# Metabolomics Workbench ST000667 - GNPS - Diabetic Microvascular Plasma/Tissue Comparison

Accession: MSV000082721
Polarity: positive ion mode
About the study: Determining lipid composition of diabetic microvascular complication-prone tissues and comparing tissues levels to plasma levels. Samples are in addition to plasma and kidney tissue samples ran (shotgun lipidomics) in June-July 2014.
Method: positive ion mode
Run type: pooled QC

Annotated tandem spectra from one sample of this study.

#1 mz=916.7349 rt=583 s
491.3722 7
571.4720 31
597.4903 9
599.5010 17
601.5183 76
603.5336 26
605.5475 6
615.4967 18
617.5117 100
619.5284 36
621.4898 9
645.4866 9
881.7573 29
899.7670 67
[M+NH4]+ of TG 56:10, C59H94O6 (rule-based lipid annotation). Only the total of carbons and double bonds is known.
Peak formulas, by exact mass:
- 491.3722 = C30H51O5+
- 571.4720 = C37H63O4+
- 597.4903 = C39H65O4+
- 599.5010 = C39H67O4+
- 601.5183 = C39H69O4+
- 603.5336 = C39H71O4+
- 605.5475 = C39H73O4+
- 615.4967 = C39H67O5+
- 617.5117 = C39H69O5+
- 619.5284 = C39H71O5+
- 621.4898 = C41H65O4+
- 645.4866 = C43H65O4+

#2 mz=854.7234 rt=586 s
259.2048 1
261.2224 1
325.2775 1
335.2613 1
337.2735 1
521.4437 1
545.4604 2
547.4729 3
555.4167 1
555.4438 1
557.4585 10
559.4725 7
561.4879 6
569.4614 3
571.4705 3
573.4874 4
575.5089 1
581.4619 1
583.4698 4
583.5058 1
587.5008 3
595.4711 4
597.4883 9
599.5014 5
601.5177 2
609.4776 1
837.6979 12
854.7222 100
Level 3: TG 51:6 | C54H92O6 | [M+NH4]+. Sum composition; the individual chains are not resolved.
Peak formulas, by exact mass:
- 259.2048 = C18H27O+
- 261.2224 = C18H29O+
- 335.2613 = C24H33N+•
- 337.2735 = C21H37O3+
- 545.4604 = C35H61O4+
- 547.4729 = C35H63O4+
- 555.4438 = C36H59O4+
- 557.4585 = C36H61O4+
- 559.4725 = C36H63O4+
- 561.4879 = C36H65O4+
- 571.4705 = C37H63O4+
- 573.4874 = C37H65O4+
- 583.4698 = C38H63O4+
- 583.5058 = C39H67O3+
- 587.5008 = C38H67O4+
- 595.4711 = C39H63O4+
- 597.4883 = C39H65O4+
- 599.5014 = C39H67O4+
- 601.5177 = C39H69O4+
- 837.6979 = C54H93O6+
- 854.7222 = C54H96NO6+ precursor

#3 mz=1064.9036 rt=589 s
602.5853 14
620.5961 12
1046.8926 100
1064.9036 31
Likely formula C64H121NO10 ([M+H]+, ion C64H122NO10+). Class: Sphingolipids.
Peak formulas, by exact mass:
- 602.5853 = C40H76NO2+
- 620.5961 = C40H78NO3+
- 1046.8926 = C64H120NO9+
- 1064.9036 = C64H122NO10+ precursor
Chance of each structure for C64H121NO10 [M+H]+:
- CCCCCCC=CCCCCCCCCCC(=O)OC1C(OCC(NC(=O)C(O)CCCCCCCCCCCCCCCCCCCC)C(O)C=CCCCCCCCCCCCCC)OC(CO)C(O)C1O: 0.29
- none of these: 0.71

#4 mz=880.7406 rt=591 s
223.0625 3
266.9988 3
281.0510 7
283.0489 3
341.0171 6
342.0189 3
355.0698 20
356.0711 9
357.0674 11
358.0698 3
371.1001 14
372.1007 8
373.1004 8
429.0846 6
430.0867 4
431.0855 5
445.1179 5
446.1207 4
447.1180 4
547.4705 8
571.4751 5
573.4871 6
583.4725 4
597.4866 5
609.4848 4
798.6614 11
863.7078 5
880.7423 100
Formula only (level 4): ion C56H98NO6+; adduct uncertain.
Peak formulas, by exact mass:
- 223.0625 = C14H9NO2+•
- 547.4705 = C35H63O4+
- 571.4751 = C37H63O4+
- 573.4871 = C37H65O4+
- 583.4725 = C38H63O4+
- 597.4866 = C39H65O4+
- 609.4848 = C40H65O4+
- 798.6614 = C50H88NO6+
- 880.7423 = C56H98NO6+ precursor

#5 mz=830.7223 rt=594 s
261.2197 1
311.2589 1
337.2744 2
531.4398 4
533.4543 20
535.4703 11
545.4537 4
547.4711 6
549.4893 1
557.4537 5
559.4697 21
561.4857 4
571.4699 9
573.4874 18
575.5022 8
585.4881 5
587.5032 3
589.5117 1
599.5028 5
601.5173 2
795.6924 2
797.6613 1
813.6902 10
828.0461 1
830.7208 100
Ion formula C52H96NO6+; adduct and structure open.
Peak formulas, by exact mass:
- 311.2589 = C19H35O3+
- 337.2744 = C21H37O3+
- 531.4398 = C34H59O4+
- 533.4543 = C34H61O4+
- 535.4703 = C34H63O4+
- 545.4537 = C35H61O4+
- 547.4711 = C35H63O4+
- 549.4893 = C35H65O4+
- 557.4537 = C36H61O4+
- 559.4697 = C36H63O4+
- 561.4857 = C36H65O4+
- 571.4699 = C37H63O4+
- 573.4874 = C37H65O4+
- 575.5022 = C37H67O4+
- 585.4881 = C38H65O4+
- 587.5032 = C38H67O4+
- 599.5028 = C39H67O4+
- 601.5173 = C39H69O4+
- 795.6924 = C52H91O5+
- 830.7208 = C52H96NO6+ precursor

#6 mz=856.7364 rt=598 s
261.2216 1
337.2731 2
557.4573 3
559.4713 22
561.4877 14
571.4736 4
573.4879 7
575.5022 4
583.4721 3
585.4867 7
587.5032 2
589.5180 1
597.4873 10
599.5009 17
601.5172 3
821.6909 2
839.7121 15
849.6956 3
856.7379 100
Lipid: TG 51:5 (C54H94O6, [M+NH4]+). Only the total of carbons and double bonds is known.
Peak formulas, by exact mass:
- 261.2216 = C18H29O+
- 337.2731 = C21H37O3+
- 557.4573 = C36H61O4+
- 559.4713 = C36H63O4+
- 561.4877 = C36H65O4+
- 571.4736 = C37H63O4+
- 573.4879 = C37H65O4+
- 575.5022 = C37H67O4+
- 583.4721 = C38H63O4+
- 585.4867 = C38H65O4+
- 587.5032 = C38H67O4+
- 589.5180 = C38H69O4+
- 597.4873 = C39H65O4+
- 599.5009 = C39H67O4+
- 601.5172 = C39H69O4+
- 839.7121 = C54H95O6+
- 856.7379 = C54H98NO6+ precursor

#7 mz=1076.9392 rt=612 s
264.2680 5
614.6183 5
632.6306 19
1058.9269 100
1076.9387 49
[M+H]+ of HexCer 60:3;O3, C66H125NO9.
Peak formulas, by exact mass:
- 264.2680 = C18H34N+
- 1058.9269 = C66H124NO8+
- 1076.9387 = C66H126NO9+ precursor

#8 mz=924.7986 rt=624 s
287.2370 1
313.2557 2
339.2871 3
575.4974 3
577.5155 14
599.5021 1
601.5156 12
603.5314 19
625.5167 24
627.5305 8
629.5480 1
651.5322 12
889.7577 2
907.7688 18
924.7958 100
Level 4: C59H106NO6+.
Peak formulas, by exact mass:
- 287.2370 = C20H31O+
- 599.5021 = C39H67O4+
- 625.5167 = C41H69O4+
- 629.5480 = C41H73O4+
- 651.5322 = C43H71O4+
- 924.7958 = C59H106NO6+ precursor

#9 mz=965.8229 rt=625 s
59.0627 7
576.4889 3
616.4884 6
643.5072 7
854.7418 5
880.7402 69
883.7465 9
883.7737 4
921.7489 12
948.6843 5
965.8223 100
Ion formula C61H109N2O6+; adduct and structure open. Another ion of the same compound would help confirm this.
Peak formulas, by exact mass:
- 643.5072 = C39H67N2O5+
- 854.7418 = C58H96NO3+
- 880.7402 = C56H98NO6+
- 883.7465 = C55H99N2O6+
- 883.7737 = C57H103O6+
- 965.8223 = C61H109N2O6+ precursor

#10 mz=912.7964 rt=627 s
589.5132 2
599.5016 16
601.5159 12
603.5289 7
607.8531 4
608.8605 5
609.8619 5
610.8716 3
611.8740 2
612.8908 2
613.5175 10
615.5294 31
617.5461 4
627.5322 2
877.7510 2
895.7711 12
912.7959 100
triacylglycerol; TG 55:5; C58H102O6; [M+NH4]+. Only the total of carbons and double bonds is known.
Peak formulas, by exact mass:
- 599.5016 = C39H67O4+
- 613.5175 = C40H69O4+
- 627.5322 = C41H71O4+
- 895.7711 = C58H103O6+
- 912.7959 = C58H106NO6+ precursor

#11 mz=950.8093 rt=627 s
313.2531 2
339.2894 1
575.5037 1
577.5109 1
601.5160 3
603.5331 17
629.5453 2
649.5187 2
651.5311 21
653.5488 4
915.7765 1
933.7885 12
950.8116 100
triacylglycerol; TG 58:7; C61H104O6; [M+NH4]+.
Peak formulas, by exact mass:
- 313.2531 = C22H33O+
- 339.2894 = C21H39O3+
- 575.5037 = C37H67O4+
- 603.5331 = C39H71O4+
- 649.5187 = C43H69O4+
- 653.5488 = C43H73O4+
- 915.7765 = C61H103O5+
- 933.7885 = C61H105O6+
- 950.8116 = C61H108NO6+ precursor

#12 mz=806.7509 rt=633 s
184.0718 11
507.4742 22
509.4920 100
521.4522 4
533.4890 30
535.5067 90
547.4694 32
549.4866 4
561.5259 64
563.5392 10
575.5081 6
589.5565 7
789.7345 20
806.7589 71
Likely formula C51H96O5 ([M+NH4]+, ion C51H100NO5+). Class: Glycerolipids.
Peak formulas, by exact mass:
- 509.4920 = C33H65O3+
- 535.5067 = C35H67O3+
- 549.4866 = C35H65O4+
- 561.5259 = C37H69O3+
- 563.5392 = C37H71O3+
- 589.5565 = C39H73O3+
- 789.7345 = C51H97O5+
- 806.7589 = C51H100NO5+ precursor

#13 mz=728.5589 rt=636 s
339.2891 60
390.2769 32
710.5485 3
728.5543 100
Level 3: C41H78NO7P | [M+H]+ | PE O-36:3 or isomer. Sum composition; the individual chains are not resolved.
Peak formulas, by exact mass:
- 339.2891 = C21H39O3+
- 390.2769 = C20H41NO4P+
- 728.5543 = C41H79NO7P+ precursor

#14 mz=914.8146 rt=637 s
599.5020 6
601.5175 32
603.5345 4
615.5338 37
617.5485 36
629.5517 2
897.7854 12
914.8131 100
Ion formula C58H108NO6+; adduct and structure open. Class: Glycerolipids.
Peak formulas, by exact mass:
- 599.5020 = C39H67O4+
- 601.5175 = C39H69O4+
- 603.5345 = C39H71O4+
- 615.5338 = C40H71O4+
- 617.5485 = C40H73O4+
- 629.5517 = C41H73O4+
- 914.8131 = C58H108NO6+ precursor

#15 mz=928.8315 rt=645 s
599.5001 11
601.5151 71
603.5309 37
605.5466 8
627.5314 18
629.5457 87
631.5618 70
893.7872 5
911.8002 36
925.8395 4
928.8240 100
Level 4: C59H110NO6+.

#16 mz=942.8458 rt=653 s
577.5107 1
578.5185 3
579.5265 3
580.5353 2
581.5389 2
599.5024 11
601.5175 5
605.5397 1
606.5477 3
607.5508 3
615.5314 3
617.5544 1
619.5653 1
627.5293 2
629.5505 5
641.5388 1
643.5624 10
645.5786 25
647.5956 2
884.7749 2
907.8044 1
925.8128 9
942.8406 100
Level 4: C60H112NO6+.
Peak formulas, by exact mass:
- 578.5185 = C36H68NO4+
- 599.5024 = C39H67O4+
- 601.5175 = C39H69O4+
- 606.5477 = C38H72NO4+
- 617.5544 = C40H73O4+
- 619.5653 = C40H75O4+
- 629.5505 = C41H73O4+
- 645.5786 = C42H77O4+
- 647.5956 = C42H79O4+
- 884.7749 = C56H102NO6+
- 942.8406 = C60H112NO6+ precursor

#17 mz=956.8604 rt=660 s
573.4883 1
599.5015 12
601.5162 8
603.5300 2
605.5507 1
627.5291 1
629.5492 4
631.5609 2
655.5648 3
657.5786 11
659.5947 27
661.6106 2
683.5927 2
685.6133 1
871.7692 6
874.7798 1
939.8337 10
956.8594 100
Ion formula C61H114NO6+; adduct and structure open.
Peak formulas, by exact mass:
- 573.4883 = C37H65O4+
- 599.5015 = C39H67O4+
- 601.5162 = C39H69O4+
- 605.5507 = C39H73O4+
- 629.5492 = C41H73O4+
- 655.5648 = C43H75O4+
- 657.5786 = C43H77O4+
- 659.5947 = C43H79O4+
- 661.6106 = C43H81O4+
- 685.6133 = C45H81O4+
- 871.7692 = C55H101NO6+•
- 939.8337 = C61H111O6+
- 956.8594 = C61H114NO6+ precursor

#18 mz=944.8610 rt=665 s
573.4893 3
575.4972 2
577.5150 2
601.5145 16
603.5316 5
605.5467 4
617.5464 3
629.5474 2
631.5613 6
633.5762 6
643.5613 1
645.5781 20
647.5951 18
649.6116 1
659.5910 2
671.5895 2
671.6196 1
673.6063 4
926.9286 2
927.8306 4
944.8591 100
[M+NH4]+ of TG 57:3, C60H110O6 (rule-based lipid annotation). Sum composition; the individual chains are not resolved.
Peak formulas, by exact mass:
- 573.4893 = C37H65O4+
- 629.5474 = C41H73O4+
- 647.5951 = C42H79O4+
- 649.6116 = C42H81O4+
- 671.6196 = C41H83O6+
- 944.8591 = C60H114NO6+ precursor

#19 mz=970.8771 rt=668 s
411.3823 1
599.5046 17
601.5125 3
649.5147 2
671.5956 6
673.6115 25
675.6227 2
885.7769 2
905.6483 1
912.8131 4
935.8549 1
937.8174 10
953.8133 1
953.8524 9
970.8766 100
[M+NH4]+ of TG 59:4, C62H112O6 (rule-based lipid annotation). Sum composition; the individual chains are not resolved.
Peak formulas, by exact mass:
- 411.3823 = C26H51O3+
- 599.5046 = C39H67O4+
- 671.5956 = C44H79O4+
- 673.6115 = C44H81O4+
- 912.8131 = C59H108O6+•
- 953.8524 = C62H113O6+
- 970.8766 = C62H116NO6+ precursor

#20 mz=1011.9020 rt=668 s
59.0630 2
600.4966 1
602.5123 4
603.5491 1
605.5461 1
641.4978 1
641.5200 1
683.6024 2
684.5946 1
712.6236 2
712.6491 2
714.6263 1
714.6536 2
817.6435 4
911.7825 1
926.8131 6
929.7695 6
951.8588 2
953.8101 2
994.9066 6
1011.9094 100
Ion formula C64H119N2O6+; adduct and structure open. Another ion of the same compound would help confirm this.
Peak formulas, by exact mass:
- 600.4966 = C38H66NO4+
- 602.5123 = C38H68NO4+
- 603.5491 = C38H71N2O3+
- 605.5461 = C34H73N2O6+
- 683.6024 = C45H79O4+
- 684.5946 = C44H78NO4+
- 712.6236 = C46H82NO4+
- 714.6263 = C45H82N2O4+•
- 911.7825 = C57H103N2O6+
- 926.8131 = C59H108NO6+
- 951.8588 = C62H113NO5+•
- 994.9066 = C64H118N2O5+•
- 1011.9094 = C64H119N2O6+ precursor

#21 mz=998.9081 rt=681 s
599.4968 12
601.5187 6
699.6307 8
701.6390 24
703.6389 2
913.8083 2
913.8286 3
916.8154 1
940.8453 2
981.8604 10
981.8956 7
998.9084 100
Lipid: TG 61:4 (C64H116O6, [M+NH4]+).
Peak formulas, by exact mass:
- 601.5187 = C39H69O4+
- 699.6307 = C46H83O4+
- 913.8286 = C59H109O6+
- 998.9084 = C64H120NO6+ precursor

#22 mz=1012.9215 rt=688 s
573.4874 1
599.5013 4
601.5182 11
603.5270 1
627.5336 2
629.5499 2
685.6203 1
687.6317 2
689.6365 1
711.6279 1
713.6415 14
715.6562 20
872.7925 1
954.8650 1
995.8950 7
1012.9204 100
Formula only (level 4): ion C65H122NO6+; adduct uncertain.
Peak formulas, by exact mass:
- 573.4874 = C37H65O4+
- 599.5013 = C39H67O4+
- 601.5182 = C39H69O4+
- 627.5336 = C41H71O4+
- 629.5499 = C41H73O4+
- 687.6317 = C45H83O4+
- 711.6279 = C47H83O4+
- 713.6415 = C47H85O4+
- 1012.9204 = C65H122NO6+ precursor

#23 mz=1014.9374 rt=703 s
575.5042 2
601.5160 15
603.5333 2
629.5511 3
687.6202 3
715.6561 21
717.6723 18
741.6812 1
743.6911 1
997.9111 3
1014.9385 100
triacylglycerol; TG 62:3; C65H120O6; [M+NH4]+.
Peak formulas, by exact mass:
- 575.5042 = C37H67O4+
- 603.5333 = C39H71O4+
- 629.5511 = C41H73O4+
- 687.6202 = C44H81NO4+•
- 717.6723 = C47H89O4+
- 741.6812 = C49H89O4+
- 743.6911 = C49H91O4+
- 997.9111 = C65H121O6+
- 1014.9385 = C65H124NO6+ precursor

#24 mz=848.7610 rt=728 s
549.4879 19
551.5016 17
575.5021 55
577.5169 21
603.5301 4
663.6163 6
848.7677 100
Likely formula C53H98O6 ([M+NH4]+, ion C53H102NO6+).
Peak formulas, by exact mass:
- 549.4879 = C35H65O4+
- 551.5016 = C35H67O4+
- 575.5021 = C37H67O4+
- 577.5169 = C37H69O4+
- 848.7677 = C53H102NO6+ precursor

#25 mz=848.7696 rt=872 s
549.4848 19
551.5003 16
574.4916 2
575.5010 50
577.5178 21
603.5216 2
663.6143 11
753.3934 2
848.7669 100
Ion formula C53H102NO6+; adduct and structure open.
Peak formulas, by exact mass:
- 575.5010 = C37H67O4+
- 577.5178 = C37H69O4+
- 848.7669 = C53H102NO6+ precursor
